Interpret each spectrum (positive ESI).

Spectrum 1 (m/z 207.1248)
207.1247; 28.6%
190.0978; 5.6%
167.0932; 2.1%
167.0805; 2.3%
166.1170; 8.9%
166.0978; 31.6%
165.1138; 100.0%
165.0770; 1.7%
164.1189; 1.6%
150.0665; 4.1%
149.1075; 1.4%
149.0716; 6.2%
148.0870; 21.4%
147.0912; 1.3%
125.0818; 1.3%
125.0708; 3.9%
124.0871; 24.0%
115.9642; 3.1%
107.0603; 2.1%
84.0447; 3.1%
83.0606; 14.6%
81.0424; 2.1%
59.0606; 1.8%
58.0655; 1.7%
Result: Composition C10H15N4O+; not identified further. RT 407 s.
Assigned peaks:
- m/z 207.1247 C10H15N4O+ precursor
- m/z 190.0978 C10H12N3O+
- m/z 166.0978 C8H12N3O+
- m/z 165.1138 C8H13N4+
- m/z 150.0665 C7H8N3O+
- m/z 149.0716 C8H9N2O+
- m/z 148.0870 C8H10N3+
- m/z 124.0871 C6H10N3+
- m/z 83.0606 C4H7N2+

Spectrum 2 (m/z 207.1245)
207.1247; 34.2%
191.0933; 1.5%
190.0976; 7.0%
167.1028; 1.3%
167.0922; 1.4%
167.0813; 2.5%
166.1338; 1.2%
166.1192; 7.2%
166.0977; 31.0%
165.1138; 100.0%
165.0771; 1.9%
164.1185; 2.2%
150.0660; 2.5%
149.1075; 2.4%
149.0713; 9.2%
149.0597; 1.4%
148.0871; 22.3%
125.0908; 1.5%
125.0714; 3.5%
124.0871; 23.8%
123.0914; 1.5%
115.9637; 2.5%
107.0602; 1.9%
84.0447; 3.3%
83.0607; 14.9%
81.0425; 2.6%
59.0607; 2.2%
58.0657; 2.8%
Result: Composition C10H15N4O+; not identified further. RT 417 s.
Assigned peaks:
- m/z 207.1247 C10H15N4O+ precursor
- m/z 190.0976 C10H12N3O+
- m/z 166.0977 C8H12N3O+
- m/z 165.1138 C8H13N4+
- m/z 149.0713 C8H9N2O+
- m/z 148.0871 C8H10N3+
- m/z 124.0871 C6H10N3+
- m/z 83.0607 C4H7N2+

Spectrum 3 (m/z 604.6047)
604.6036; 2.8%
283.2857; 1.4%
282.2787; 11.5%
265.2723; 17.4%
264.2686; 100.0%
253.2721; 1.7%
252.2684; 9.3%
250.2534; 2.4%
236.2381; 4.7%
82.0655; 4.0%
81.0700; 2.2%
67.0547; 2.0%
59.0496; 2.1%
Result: Cer 18:1;O2/22:0, C40H79NO3, [M+H-H2O]+; ceramide by its class-specific fragments. RT 419 s.
Assigned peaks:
- m/z 604.6036 C40H78NO2+ precursor
- m/z 282.2787 C18H36NO+
- m/z 264.2686 C18H34N+
- m/z 252.2684 C17H34N+
- m/z 236.2381 C16H30N+
- m/z 82.0655 C5H8N+

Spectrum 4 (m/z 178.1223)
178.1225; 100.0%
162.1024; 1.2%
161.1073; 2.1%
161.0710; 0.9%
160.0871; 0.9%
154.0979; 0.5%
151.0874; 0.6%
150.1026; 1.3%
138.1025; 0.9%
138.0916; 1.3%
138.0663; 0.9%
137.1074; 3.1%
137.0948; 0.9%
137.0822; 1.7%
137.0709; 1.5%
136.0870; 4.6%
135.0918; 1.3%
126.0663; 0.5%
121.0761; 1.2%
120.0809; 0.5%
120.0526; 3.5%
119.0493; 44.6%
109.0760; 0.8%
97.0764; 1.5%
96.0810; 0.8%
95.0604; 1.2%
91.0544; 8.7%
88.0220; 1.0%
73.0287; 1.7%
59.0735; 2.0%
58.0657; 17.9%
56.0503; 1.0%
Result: Composition C11H16NO+; not identified further. RT 413 s.
Assigned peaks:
- m/z 178.1225 C11H16NO+ precursor
- m/z 119.0493 C8H7O+
- m/z 91.0544 C7H7+
- m/z 58.0657 C3H8N+
Structure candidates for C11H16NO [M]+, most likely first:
- (2-formylphenyl)methyl-trimethylazanium, C[N+](C)(C)Cc1ccccc1C=O (0.08)
- (3-formylphenyl)methyl-trimethylazanium, C[N+](C)(C)Cc1cccc(C=O)c1 (0.05)
- none of these (0.87)

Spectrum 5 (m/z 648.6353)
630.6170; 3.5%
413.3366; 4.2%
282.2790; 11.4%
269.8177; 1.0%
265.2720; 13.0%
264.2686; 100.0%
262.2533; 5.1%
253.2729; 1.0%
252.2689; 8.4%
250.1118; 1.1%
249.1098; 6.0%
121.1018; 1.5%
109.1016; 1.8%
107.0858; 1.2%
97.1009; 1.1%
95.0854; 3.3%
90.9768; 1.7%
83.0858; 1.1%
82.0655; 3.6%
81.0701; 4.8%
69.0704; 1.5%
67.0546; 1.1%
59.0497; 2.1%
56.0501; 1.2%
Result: Ion C42H82NO3+, likely [M+H]+ of C42H81NO3; structure open. Class: Sphingolipids. RT 405 s.
Assigned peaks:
- m/z 282.2790 C18H36NO+
- m/z 264.2686 C18H34N+
- m/z 262.2533 C18H32N+
- m/z 252.2689 C17H34N+
- m/z 81.0701 C6H9+

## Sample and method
Source: Homo sapiens
Acquired on: Q Exactive
Method: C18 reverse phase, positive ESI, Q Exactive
Material: feces
Time: day 7
Extract: ethanol-water (9:1)
